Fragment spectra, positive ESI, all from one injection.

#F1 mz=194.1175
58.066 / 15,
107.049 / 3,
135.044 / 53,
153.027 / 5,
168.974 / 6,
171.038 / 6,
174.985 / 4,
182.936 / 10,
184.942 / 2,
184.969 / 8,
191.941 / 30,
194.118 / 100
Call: The ion is C11H16NO2+. Retention time: 0.0 min.
Peak formulas, by exact mass: 194.118 precursor | 135.044 C8H7O2+ | 107.049 C7H7O+ | 58.066 C3H8N+
Possible structures for C11H16NO2 [M]+ (probability): 0.28 (4-carboxyphenyl)methyl-trimethylazanium, C[N+](C)(C)Cc1ccc(C(=O)O)cc1 | 0.72 none of these

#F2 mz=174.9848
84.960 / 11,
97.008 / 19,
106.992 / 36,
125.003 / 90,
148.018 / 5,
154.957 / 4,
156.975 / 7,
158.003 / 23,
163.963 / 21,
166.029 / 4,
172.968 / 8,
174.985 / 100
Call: Not annotated. Retention time: 0.2 min.

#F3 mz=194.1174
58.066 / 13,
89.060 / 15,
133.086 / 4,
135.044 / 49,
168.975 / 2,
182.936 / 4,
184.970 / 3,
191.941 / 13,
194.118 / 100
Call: The ion is C11H16NO2+. Retention time: 0.5 min.
Peak formulas, by exact mass: 194.118 precursor | 135.044 C8H7O2+ | 58.066 C3H8N+
Possible structures for C11H16NO2 [M]+ (probability): 0.28 (4-carboxyphenyl)methyl-trimethylazanium, C[N+](C)(C)Cc1ccc(C(=O)O)cc1 | 0.72 none of these

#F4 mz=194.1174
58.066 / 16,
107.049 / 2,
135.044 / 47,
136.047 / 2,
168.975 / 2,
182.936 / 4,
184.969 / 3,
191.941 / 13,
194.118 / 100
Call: The ion is C11H16NO2+. Retention time: 1.1 min.
Peak formulas, by exact mass: 194.118 precursor | 135.044 C8H7O2+ | 107.049 C7H7O+ | 58.066 C3H8N+
Possible structures for C11H16NO2 [M]+ (probability): 0.28 (4-carboxyphenyl)methyl-trimethylazanium, C[N+](C)(C)Cc1ccc(C(=O)O)cc1 | 0.72 none of these

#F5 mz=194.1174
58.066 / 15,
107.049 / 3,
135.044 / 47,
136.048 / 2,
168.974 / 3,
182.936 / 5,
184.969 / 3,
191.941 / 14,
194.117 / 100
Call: The ion is C11H16NO2+. Retention time: 1.6 min.
Peak formulas, by exact mass: 194.117 precursor | 135.044 C8H7O2+ | 107.049 C7H7O+ | 58.066 C3H8N+
Possible structures for C11H16NO2 [M]+ (probability): 0.28 (4-carboxyphenyl)methyl-trimethylazanium, C[N+](C)(C)Cc1ccc(C(=O)O)cc1 | 0.72 none of these

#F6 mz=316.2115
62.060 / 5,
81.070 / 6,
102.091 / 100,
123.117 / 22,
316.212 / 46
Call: Likely formula C16H29NO5 ([M+H]+, ion C16H30NO5+). Likely class: Fatty Acyls. Retention time: 2.0 min.
Peak formulas, by exact mass: 316.212 precursor | 123.117 C9H15+ | 102.091 C5H12NO+ | 81.070 C6H9+ | 62.060 C2H8NO+
Possible structures for C16H29NO5 [M+H]+ (probability): 0.11 COC(=O)CCC(=O)OCCN1C(C)(C)CC(O)CC1(C)C | 0.03 CC1(C)CC(OC(=O)CCCC(=O)O)CC(C)(C)N1CCO (in silico) | 0.03 COC(=O)CCC(=O)OC1CC(C)(C)N(CCO)C(C)(C)C1 (in silico) | 0.83 none of these

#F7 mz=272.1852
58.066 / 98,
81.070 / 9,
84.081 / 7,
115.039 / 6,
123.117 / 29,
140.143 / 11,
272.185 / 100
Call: Likely formula C14H25NO4 ([M+H]+, ion C14H26NO4+). Likely class: Fatty Acyls. Retention time: 2.1 min.
Peak formulas, by exact mass: 272.185 precursor | 140.143 C9H18N+ | 123.117 C9H15+ | 115.039 C5H7O3+ | 84.081 C5H10N+ | 81.070 C6H9+ | 58.066 C3H8N+
Possible structures for C14H25NO4 [M+H]+ (probability): 0.25 COC(=O)CCC(=O)OC1CC(C)(C)NC(C)(C)C1 | 0.23 CC1(C)CC(OC(=O)CCCC(=O)O)CC(C)(C)N1 | 0.04 CC(CC(=O)OC1CC(C)(C)NC(C)(C)C1)C(=O)O | 0.48 none of these

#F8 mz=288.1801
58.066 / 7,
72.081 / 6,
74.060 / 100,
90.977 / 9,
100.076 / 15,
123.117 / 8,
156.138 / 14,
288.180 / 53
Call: Likely formula C14H25NO5 ([M+H]+, ion C14H26NO5+). Retention time: 2.8 min.
Peak formulas, by exact mass: 288.180 precursor | 156.138 C9H18NO+ | 123.117 C9H15+ | 100.076 C5H10NO+ | 74.060 C3H8NO+ | 72.081 C4H10N+ | 58.066 C3H8N+
Possible structures for C14H25NO5 [M+H]+ (probability): 0.16 COC(=O)CCC(=O)OC1CC(C)(C)N(O)C(C)(C)C1 | 0.11 CC1(C)CC(OC(=O)CCCC(=O)O)CC(C)(C)N1O (in silico) | 0.04 CC(CC(=O)O)C(=O)OC1CC(C)(C)N(O)C(C)(C)C1 | 0.69 none of these

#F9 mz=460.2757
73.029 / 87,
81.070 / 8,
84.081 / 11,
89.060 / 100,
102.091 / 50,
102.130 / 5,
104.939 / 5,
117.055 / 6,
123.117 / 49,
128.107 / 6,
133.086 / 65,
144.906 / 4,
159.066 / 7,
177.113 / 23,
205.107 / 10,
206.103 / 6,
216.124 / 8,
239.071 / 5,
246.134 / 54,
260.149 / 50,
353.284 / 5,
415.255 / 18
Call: The ion is C19H42NO11+. Likely class: Carboxylic acids and derivatives. Retention time: 3.0 min.
Peak formulas, by exact mass: 415.255 C18H39O10+ | 246.134 C11H20NO5+ | 216.124 C10H18NO4+ | 206.103 C8H16NO5+ | 205.107 C9H17O5+ | 177.113 C8H17O4+ | 159.066 C7H11O4+ | 133.086 C6H13O3+ | 123.117 C9H15+ | 117.055 C5H9O3+ | 89.060 C4H9O2+ | 81.070 C6H9+ | 73.029 C3H5O2+

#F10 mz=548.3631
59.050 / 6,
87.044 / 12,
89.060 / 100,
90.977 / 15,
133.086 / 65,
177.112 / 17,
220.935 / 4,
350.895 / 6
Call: Likely formula C24H50O12 ([M+NH4]+, ion C24H54NO12+). Likely class: Organooxygen compounds. Retention time: 3.3 min.
Peak formulas, by exact mass: 177.112 C8H17O4+ | 133.086 C6H13O3+ | 89.060 C4H9O2+ | 87.044 C4H7O2+ | 59.050 C3H7O+
Possible structures for C24H50O12 [M+NH4]+ (probability): 0.13 CCOCCOCCOCCOCCOCCOCCOCCOCCOCCOCCOCCO (in silico) | 0.87 none of these

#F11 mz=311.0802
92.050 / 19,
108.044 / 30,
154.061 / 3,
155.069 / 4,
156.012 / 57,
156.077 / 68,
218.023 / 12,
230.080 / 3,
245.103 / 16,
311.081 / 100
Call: [M+H]+ of Sulfadimethoxine (C12H14N4O4S); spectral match. COc1cc(NS(=O)(=O)c2ccc(N)cc2)nc(OC)n1 Ambiguous: Sulfadoxine (COc1ncnc(NS(=O)(=O)c2ccc(N)cc2)c1OC) fits too. Retention time: 3.6 min.
Peak formulas, by exact mass: 311.081 precursor | 245.103 C12H13N4O2+ | 218.023 C6H8N3O4S+ | 156.077 C6H10N3O2+ | 156.012 C6H6NO2S+ | 154.061 C6H8N3O2+ | 108.044 C6H6NO+ | 92.050 C6H6N+

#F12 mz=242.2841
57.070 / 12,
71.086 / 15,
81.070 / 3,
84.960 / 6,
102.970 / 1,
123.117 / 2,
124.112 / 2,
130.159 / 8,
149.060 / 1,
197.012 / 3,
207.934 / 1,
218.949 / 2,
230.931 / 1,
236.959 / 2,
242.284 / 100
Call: The ion is C16H36N+. Likely class: Organonitrogen compounds. Retention time: 5.3 min.
Peak formulas, by exact mass: 242.284 precursor | 130.159 C8H20N+ | 71.086 C5H11+ | 57.070 C4H9+

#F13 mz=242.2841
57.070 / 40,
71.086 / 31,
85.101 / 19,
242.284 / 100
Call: The ion is C16H36N+. Retention time: 6.3 min.
Peak formulas, by exact mass: 242.284 precursor | 85.101 C6H13+ | 71.086 C5H11+ | 57.070 C4H9+

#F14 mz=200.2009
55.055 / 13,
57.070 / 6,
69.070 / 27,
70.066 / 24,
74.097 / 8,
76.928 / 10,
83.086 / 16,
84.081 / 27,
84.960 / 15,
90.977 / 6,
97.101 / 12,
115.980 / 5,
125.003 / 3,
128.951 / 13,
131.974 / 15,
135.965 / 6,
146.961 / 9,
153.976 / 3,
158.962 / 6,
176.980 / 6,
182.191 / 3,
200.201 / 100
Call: Likely formula C12H25NO ([M+H]+, ion C12H26NO+). Retention time: 7.0 min.
Peak formulas, by exact mass: 200.201 precursor | 182.191 C12H24N+ | 97.101 C7H13+ | 84.081 C5H10N+ | 83.086 C6H11+ | 74.097 C4H12N+ | 70.066 C4H8N+ | 69.070 C5H9+ | 57.070 C4H9+ | 55.055 C4H7+

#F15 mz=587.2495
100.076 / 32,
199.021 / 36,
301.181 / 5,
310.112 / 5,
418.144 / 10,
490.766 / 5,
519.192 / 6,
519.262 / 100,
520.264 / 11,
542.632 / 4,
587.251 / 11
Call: No confident match or formula. Retention time: 7.5 min.

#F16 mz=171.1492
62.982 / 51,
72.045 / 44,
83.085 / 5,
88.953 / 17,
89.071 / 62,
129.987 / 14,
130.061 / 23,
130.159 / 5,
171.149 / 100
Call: Likely formula C9H18N2O ([M+H]+, ion C9H19N2O+). Retention time: 8.8 min.
Peak formulas, by exact mass: 171.149 precursor | 89.071 C3H9N2O+ | 83.085 C6H11+ | 72.045 C3H6NO+
Possible structures for C9H18N2O [M+H]+ (probability): 0.17 3-Cyclohexyl-1,1-dimethylurea, CN(C)C(=O)NC1CCCCC1 | 0.83 none of these

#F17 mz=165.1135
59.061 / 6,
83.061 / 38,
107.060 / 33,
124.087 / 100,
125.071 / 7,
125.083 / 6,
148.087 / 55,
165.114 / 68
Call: The ion is C8H13N4+. Retention time: 9.5 min.
Peak formulas, by exact mass: 165.114 precursor | 148.087 C8H10N3+ | 125.083 C5H9N4+ | 124.087 C6H10N3+ | 107.060 C6H7N2+ | 83.061 C4H7N2+ | 59.061 C2H7N2+

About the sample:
MS platform: Q Exactive
Study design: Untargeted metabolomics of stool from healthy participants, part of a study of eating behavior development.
Method: C18 RP-UHPLC, Q Exactive, positive mode
Run type: blank
Title: SEED Group - Eating behavior development in infants
Tags: Metabolomics
Accession: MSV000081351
